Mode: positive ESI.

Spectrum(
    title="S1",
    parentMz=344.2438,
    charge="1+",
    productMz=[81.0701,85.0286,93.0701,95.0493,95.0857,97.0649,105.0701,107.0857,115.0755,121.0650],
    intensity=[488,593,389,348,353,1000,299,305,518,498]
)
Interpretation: The ion is C18H34NO5+. (p = 0.99). RT = 242 s.
Peaks:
  81.0701 = C6H9+
  85.0286 = C4H5O2+
  93.0701 = C7H9+
  95.0493 = C6H7O+
  95.0857 = C7H11+
  97.0649 = C6H9O+
  105.0701 = C8H9+
  107.0857 = C8H11+
  115.0755 = C6H11O2+
  121.0650 = C8H9O+

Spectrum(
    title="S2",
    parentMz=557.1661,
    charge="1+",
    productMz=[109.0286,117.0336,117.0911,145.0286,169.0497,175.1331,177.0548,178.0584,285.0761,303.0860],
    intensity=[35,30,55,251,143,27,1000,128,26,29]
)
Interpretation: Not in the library, but it fragments like 4,5-Diferuloylquinic acid (COc1cc(C=CC(=O)OC2CC(O)(C(=O)O)CC(O)C2OC(=O)C=Cc2ccc(O)c(OC)c2)ccc1O) offset by +12.0000 = +C. Likely C28H28O12, observed as [M+H]+. The link is tentative. RT = 250 s.
Peaks:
  117.0336 = C8H5O+
  145.0286 = C9H5O2+
  177.0548 = C10H9O3+

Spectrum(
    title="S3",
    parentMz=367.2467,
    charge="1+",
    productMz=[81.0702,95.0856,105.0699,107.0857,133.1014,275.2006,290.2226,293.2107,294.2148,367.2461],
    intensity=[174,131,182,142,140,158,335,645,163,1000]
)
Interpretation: Best ion formula, uncertain: C21H35O5+. (p = 0.85). RT = 261 s.
Peaks:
  81.0702 = C6H9+
  95.0856 = C7H11+
  105.0699 = C8H9+
  107.0857 = C8H11+
  133.1014 = C10H13+
  275.2006 = C18H27O2+
  290.2226 = C19H30O2+•
  293.2107 = C18H29O3+
  367.2461 = C21H35O5+ (precursor)

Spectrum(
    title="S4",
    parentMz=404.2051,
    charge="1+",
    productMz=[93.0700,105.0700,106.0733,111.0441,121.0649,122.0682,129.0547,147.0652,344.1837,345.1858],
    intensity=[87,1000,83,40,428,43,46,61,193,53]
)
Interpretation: C22H30NO6+; most likely C22H26O6 as [M+NH4]+. No structure assigned. (p = 0.94). RT = 264 s.
Possible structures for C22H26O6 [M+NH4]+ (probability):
  0.47 Cc1ccc(C2OC3COC(c4ccc(C)cc4)OC3C(C(O)CO)O2)cc1
  0.09 Cc1ccc(C2OCC(C(O)C(O)C3COC(c4ccc(C)cc4)O3)O2)cc1
  0.04 Cc1ccccc1C1OC2COC(c3ccccc3C)OC2C(C(O)CO)O1
  0.03 Cc1ccc(C2OCC(C3OC(c4ccc(C)cc4)OC3C(O)CO)O2)cc1
  0.37 something else
Peaks:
  93.0700 = C7H9+
  105.0700 = C8H9+
  121.0649 = C8H9O+
  129.0547 = C6H9O3+
  147.0652 = C6H11O4+
  344.1837 = C20H26NO4+

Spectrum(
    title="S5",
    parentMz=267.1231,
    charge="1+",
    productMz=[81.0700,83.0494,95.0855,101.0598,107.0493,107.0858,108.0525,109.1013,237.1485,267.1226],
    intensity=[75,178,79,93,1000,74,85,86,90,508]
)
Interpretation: The ion is C14H19O5+. (p = 0.99). RT = 277 s.
Peaks:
  81.0700 = C6H9+
  83.0494 = C5H7O+
  95.0855 = C7H11+
  101.0598 = C5H9O2+
  107.0493 = C7H7O+
  107.0858 = C8H11+
  109.1013 = C8H13+
  267.1226 = C14H19O5+ (precursor)

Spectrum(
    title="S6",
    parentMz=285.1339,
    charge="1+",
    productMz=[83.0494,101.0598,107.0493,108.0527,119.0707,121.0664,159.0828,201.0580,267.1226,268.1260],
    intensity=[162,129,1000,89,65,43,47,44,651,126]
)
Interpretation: C14H21O6+; most likely C14H20O6 as [M+H]+. No structure assigned. Class: Fatty Acyls. (p = 0.97). RT = 277 s.
Possible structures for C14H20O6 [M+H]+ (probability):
  0.18 O=C(CCc1ccc(O)cc1)OCC(CO)(CO)CO (in silico)
  0.82 something else
Peaks:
  83.0494 = C5H7O+
  101.0598 = C5H9O2+
  107.0493 = C7H7O+
  119.0707 = C5H11O3+
  267.1226 = C14H19O5+

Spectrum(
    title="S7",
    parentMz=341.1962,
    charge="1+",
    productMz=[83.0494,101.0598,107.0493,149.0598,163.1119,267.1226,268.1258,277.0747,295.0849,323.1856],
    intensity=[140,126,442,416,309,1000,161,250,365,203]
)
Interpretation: C18H29O6+; most likely C18H28O6 as [M+H]+. No structure assigned. Class: Benzene and substituted derivatives. (p = 0.93). RT = 278 s.
Possible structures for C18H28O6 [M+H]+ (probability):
  0.21 CC(C)(C)c1cc(CCC(=O)OCC(CO)(CO)CO)ccc1O (in silico)
  0.79 something else
Peaks:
  83.0494 = C5H7O+
  101.0598 = C5H9O2+
  107.0493 = C7H7O+
  149.0598 = C9H9O2+
  163.1119 = C11H15O+
  267.1226 = C14H19O5+
  323.1856 = C18H27O5+

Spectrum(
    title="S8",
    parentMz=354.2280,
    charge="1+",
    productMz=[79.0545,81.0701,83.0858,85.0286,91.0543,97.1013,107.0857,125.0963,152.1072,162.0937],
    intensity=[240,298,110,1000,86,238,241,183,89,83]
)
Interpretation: The ion is C19H32NO5+. (p = 0.99). RT = 278 s.
Peaks:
  79.0545 = C6H7+
  81.0701 = C6H9+
  83.0858 = C6H11+
  85.0286 = C4H5O2+
  91.0543 = C7H7+
  97.1013 = C7H13+
  107.0857 = C8H11+
  125.0963 = C8H13O+
  152.1072 = C9H14NO+

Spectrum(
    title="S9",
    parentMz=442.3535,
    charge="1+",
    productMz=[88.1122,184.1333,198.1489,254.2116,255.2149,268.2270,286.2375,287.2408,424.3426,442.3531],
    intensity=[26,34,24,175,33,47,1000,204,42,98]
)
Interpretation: Best ion formula, uncertain: C25H48NO5+. (p = 0.69). RT = 280 s.
Peaks:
  254.2116 = C15H28NO2+
  268.2270 = C16H30NO2+
  286.2375 = C16H32NO3+
  424.3426 = C25H46NO4+
  442.3531 = C25H48NO5+ (precursor)

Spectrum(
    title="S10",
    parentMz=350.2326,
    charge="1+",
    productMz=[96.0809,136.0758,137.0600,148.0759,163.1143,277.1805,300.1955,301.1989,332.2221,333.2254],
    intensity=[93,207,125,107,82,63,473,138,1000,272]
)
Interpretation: The ion is C20H32NO4+. (p = 1.00). RT = 285 s.
Peaks:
  96.0809 = C6H10N+
  136.0758 = C8H10NO+
  137.0600 = C8H9O2+
  148.0759 = C9H10NO+
  277.1805 = C17H25O3+
  300.1955 = C19H26NO2+
  332.2221 = C20H30NO3+

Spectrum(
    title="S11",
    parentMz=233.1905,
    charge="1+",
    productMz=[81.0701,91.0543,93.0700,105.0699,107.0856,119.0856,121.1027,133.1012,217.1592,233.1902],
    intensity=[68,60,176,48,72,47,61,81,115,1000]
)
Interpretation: The ion is C16H25O+. (p = 0.98). RT = 286 s.
Peaks:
  81.0701 = C6H9+
  91.0543 = C7H7+
  93.0700 = C7H9+
  105.0699 = C8H9+
  107.0856 = C8H11+
  119.0856 = C9H11+
  133.1012 = C10H13+
  217.1592 = C15H21O+
  233.1902 = C16H25O+ (precursor)

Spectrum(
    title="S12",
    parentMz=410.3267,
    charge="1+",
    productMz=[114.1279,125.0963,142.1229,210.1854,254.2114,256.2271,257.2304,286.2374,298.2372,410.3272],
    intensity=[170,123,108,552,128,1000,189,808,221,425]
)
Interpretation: The ion is C24H44NO4+. (p = 0.98). RT = 286 s.
Peaks:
  114.1279 = C7H16N+
  125.0963 = C8H13O+
  142.1229 = C8H16NO+
  210.1854 = C13H24NO+
  254.2114 = C15H28NO2+
  256.2271 = C15H30NO2+
  286.2374 = C16H32NO3+
  298.2372 = C17H32NO3+
  410.3272 = C24H44NO4+ (precursor)

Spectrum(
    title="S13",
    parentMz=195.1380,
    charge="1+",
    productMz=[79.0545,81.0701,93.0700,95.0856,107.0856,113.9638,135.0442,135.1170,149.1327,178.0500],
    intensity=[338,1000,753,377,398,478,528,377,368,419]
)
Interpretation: The ion is C12H19O2+. Possibly formed in the source. (p = 1.00). RT = 286 s.
Peaks:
  79.0545 = C6H7+
  81.0701 = C6H9+
  93.0700 = C7H9+
  95.0856 = C7H11+
  107.0856 = C8H11+
  135.1170 = C10H15+
  149.1327 = C11H17+

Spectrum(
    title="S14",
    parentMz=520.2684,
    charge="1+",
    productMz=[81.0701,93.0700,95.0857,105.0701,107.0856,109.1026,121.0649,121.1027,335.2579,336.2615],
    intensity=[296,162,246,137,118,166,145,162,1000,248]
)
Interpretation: The ion is C24H43NO9P+. Class: Glycerophospholipids. (p = 0.99). RT = 287 s.
Peaks:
  81.0701 = C6H9+
  93.0700 = C7H9+
  95.0857 = C7H11+
  105.0701 = C8H9+
  107.0856 = C8H11+
  121.0649 = C8H9O+
  335.2579 = C21H35O3+

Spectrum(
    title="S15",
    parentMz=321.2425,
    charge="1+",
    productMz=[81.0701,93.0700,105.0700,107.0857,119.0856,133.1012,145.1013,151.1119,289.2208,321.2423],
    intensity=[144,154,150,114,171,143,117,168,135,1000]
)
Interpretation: The ion is C20H33O3+. (p = 1.00). RT = 289 s.
Peaks:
  81.0701 = C6H9+
  93.0700 = C7H9+
  105.0700 = C8H9+
  107.0857 = C8H11+
  119.0856 = C9H11+
  133.1012 = C10H13+
  145.1013 = C11H13+
  151.1119 = C10H15O+
  321.2423 = C20H33O3+ (precursor)

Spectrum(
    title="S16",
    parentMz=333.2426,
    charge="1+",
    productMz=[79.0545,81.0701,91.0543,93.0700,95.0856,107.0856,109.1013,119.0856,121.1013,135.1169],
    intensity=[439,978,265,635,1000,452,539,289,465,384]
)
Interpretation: The ion is C21H33O3+. (p = 1.00). RT = 289 s.
Peaks:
  79.0545 = C6H7+
  81.0701 = C6H9+
  91.0543 = C7H7+
  93.0700 = C7H9+
  95.0856 = C7H11+
  107.0856 = C8H11+
  109.1013 = C8H13+
  119.0856 = C9H11+
  121.1013 = C9H13+
  135.1169 = C10H15+

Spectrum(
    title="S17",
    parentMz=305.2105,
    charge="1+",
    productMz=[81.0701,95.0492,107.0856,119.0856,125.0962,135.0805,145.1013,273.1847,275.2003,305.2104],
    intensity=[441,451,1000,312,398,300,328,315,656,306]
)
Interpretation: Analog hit: FA 18:2;O3 | [M+H-2H2O]+ | delta +12.0000 | +C. That gives C19H29O3+. Treat the relationship as a lead only. RT = 302 s.
Peaks:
  81.0701 = C6H9+
  95.0492 = C6H7O+
  107.0856 = C8H11+
  119.0856 = C9H11+
  125.0962 = C8H13O+
  135.0805 = C9H11O+
  145.1013 = C11H13+
  275.2003 = C18H27O2+
  305.2104 = C19H29O3+ (precursor)

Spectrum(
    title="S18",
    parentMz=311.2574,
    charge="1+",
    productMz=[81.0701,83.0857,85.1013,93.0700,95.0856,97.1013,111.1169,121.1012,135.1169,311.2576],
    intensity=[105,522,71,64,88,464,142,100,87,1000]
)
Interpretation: The ion is C19H35O3+. Class: Glycerolipids. (p = 1.00). RT = 304 s.
Peaks:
  81.0701 = C6H9+
  83.0857 = C6H11+
  85.1013 = C6H13+
  93.0700 = C7H9+
  95.0856 = C7H11+
  97.1013 = C7H13+
  111.1169 = C8H15+
  121.1012 = C9H13+
  135.1169 = C10H15+
  311.2576 = C19H35O3+ (precursor)

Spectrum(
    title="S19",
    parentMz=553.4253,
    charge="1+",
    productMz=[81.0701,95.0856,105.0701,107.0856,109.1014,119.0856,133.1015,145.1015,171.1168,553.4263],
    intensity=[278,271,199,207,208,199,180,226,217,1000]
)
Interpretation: Best ion formula, uncertain: C36H57O4+. (p = 0.52). RT = 306 s.
Peaks:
  81.0701 = C6H9+
  95.0856 = C7H11+
  105.0701 = C8H9+
  107.0856 = C8H11+
  109.1014 = C8H13+
  119.0856 = C9H11+
  133.1015 = C10H13+
  145.1015 = C11H13+
  171.1168 = C13H15+
  553.4263 = C36H57O4+ (precursor)

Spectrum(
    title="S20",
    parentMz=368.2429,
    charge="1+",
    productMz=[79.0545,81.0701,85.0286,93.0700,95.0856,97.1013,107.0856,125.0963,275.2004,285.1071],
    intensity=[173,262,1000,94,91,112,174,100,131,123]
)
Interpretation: The ion is C20H34NO5+. (p = 0.98). RT = 309 s.
Peaks:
  79.0545 = C6H7+
  81.0701 = C6H9+
  85.0286 = C4H5O2+
  93.0700 = C7H9+
  95.0856 = C7H11+
  97.1013 = C7H13+
  107.0856 = C8H11+
  125.0963 = C8H13O+
  275.2004 = C18H27O2+

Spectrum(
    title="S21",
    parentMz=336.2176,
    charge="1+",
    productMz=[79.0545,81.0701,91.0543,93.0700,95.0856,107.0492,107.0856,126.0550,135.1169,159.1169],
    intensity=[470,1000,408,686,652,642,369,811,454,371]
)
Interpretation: C19H30NO4+; most likely C19H29NO4 as [M+H]+. No structure assigned. (p = 0.72). RT = 309 s.
Peaks:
  79.0545 = C6H7+
  81.0701 = C6H9+
  91.0543 = C7H7+
  93.0700 = C7H9+
  95.0856 = C7H11+
  107.0492 = C7H7O+
  107.0856 = C8H11+
  126.0550 = C6H8NO2+
  135.1169 = C10H15+
  159.1169 = C12H15+

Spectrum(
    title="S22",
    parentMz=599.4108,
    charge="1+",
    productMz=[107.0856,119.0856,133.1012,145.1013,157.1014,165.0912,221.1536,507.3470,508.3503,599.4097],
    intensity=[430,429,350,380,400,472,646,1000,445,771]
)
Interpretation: The ion is C40H55O4+. Class: Prenol lipids. (p = 0.99). RT = 313 s.
Peaks:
  107.0856 = C8H11+
  119.0856 = C9H11+
  133.1012 = C10H13+
  145.1013 = C11H13+
  157.1014 = C12H13+
  165.0912 = C10H13O2+
  221.1536 = C14H21O2+
  507.3470 = C33H47O4+
  599.4097 = C40H55O4+ (precursor)

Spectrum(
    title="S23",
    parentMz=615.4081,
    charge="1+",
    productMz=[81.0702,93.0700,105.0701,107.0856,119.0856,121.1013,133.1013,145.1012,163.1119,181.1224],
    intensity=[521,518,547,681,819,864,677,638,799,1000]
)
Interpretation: Best ion formula, uncertain: C40H55O5+. (p = 0.68). RT = 315 s.
Peaks:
  81.0702 = C6H9+
  93.0700 = C7H9+
  105.0701 = C8H9+
  107.0856 = C8H11+
  119.0856 = C9H11+
  121.1013 = C9H13+
  133.1013 = C10H13+
  145.1012 = C11H13+
  163.1119 = C11H15O+
  181.1224 = C11H17O2+

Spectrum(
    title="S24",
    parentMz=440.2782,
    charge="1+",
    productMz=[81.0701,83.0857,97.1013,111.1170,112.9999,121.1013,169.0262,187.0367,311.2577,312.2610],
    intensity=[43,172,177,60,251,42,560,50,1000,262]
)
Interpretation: C20H43NO7P+; most likely C20H39O7P as [M+NH4]+. No structure assigned. Class: Glycerophospholipids. (p = 0.93). RT = 320 s.
Possible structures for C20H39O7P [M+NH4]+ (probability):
  0.19 CCCCCCC=CCCCCCCCC(=O)OCC(O)COP(=O)(O)OC (in silico)
  0.81 something else
Peaks:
  81.0701 = C6H9+
  83.0857 = C6H11+
  97.1013 = C7H13+
  111.1170 = C8H15+
  112.9999 = CH6O4P+
  121.1013 = C9H13+
  169.0262 = C4H10O5P+
  187.0367 = C4H12O6P+
  311.2577 = C19H35O3+

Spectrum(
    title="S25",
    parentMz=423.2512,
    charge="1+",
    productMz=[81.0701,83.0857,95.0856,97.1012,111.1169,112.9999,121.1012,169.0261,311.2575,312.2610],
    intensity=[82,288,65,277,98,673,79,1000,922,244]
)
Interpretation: C20H40O7P+; most likely C20H39O7P as [M+H]+. No structure assigned. Class: Glycerophospholipids. (p = 0.94). RT = 320 s.
Possible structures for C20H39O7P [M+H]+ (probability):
  0.18 CCCCCCC=CCCCCCCCC(=O)OCC(O)COP(=O)(O)OC (in silico)
  0.82 something else
Peaks:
  81.0701 = C6H9+
  83.0857 = C6H11+
  95.0856 = C7H11+
  97.1012 = C7H13+
  111.1169 = C8H15+
  112.9999 = CH6O4P+
  121.1012 = C9H13+
  169.0261 = C4H10O5P+
  311.2575 = C19H35O3+

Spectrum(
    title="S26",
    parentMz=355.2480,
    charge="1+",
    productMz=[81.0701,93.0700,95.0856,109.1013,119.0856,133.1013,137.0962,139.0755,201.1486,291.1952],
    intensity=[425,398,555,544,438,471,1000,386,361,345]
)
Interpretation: The ion is C20H35O5+. (p = 1.00). RT = 321 s.
Peaks:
  81.0701 = C6H9+
  93.0700 = C7H9+
  95.0856 = C7H11+
  109.1013 = C8H13+
  119.0856 = C9H11+
  133.1013 = C10H13+
  137.0962 = C9H13O+
  139.0755 = C8H11O2+
  201.1486 = C11H21O3+
  291.1952 = C18H27O3+

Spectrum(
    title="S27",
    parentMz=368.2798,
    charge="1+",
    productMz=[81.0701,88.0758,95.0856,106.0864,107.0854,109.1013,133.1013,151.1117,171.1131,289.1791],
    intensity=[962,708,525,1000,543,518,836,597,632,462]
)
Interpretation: The ion is C21H38NO4+. (p = 1.00). RT = 322 s.
Peaks:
  81.0701 = C6H9+
  95.0856 = C7H11+
  107.0854 = C8H11+
  109.1013 = C8H13+
  133.1013 = C10H13+
  151.1117 = C10H15O+

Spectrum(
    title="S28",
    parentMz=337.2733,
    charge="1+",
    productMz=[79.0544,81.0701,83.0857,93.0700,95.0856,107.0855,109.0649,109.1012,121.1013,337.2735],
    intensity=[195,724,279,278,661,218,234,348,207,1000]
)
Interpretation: The ion is C21H37O3+. (p = 1.00). RT = 322 s.
Peaks:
  79.0544 = C6H7+
  81.0701 = C6H9+
  83.0857 = C6H11+
  93.0700 = C7H9+
  95.0856 = C7H11+
  107.0855 = C8H11+
  109.0649 = C7H9O+
  109.1012 = C8H13+
  121.1013 = C9H13+
  337.2735 = C21H37O3+ (precursor)

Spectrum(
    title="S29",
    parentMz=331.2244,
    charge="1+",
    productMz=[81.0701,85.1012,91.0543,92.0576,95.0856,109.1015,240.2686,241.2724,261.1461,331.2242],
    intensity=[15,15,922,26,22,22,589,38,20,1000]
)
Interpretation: The ion is C19H32NaO3+. This ion alone may not settle the call. (p = 0.95). RT = 325 s.
Peaks:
  91.0543 = C7H7+
  331.2242 = C19H32NaO3+ (precursor)

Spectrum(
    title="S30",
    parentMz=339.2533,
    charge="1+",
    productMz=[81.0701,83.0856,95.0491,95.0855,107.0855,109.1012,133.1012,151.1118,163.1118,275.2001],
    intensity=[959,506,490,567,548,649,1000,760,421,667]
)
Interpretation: C20H35O4+; most likely C20H34O4 as [M+H]+. No structure assigned. (p = 0.87). RT = 327 s.
Peaks:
  81.0701 = C6H9+
  83.0856 = C6H11+
  95.0491 = C6H7O+
  95.0855 = C7H11+
  107.0855 = C8H11+
  109.1012 = C8H13+
  133.1012 = C10H13+
  151.1118 = C10H15O+
  163.1118 = C11H15O+
  275.2001 = C18H27O2+

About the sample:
Source: Zea mays
MS platform: Q-Exactive
Preparation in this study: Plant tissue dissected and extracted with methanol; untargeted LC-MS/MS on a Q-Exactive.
Run details: material: corn plant tissue; extract: methanol; treatment: untreated control
Dataset: Corn-Bacillus Interaction V
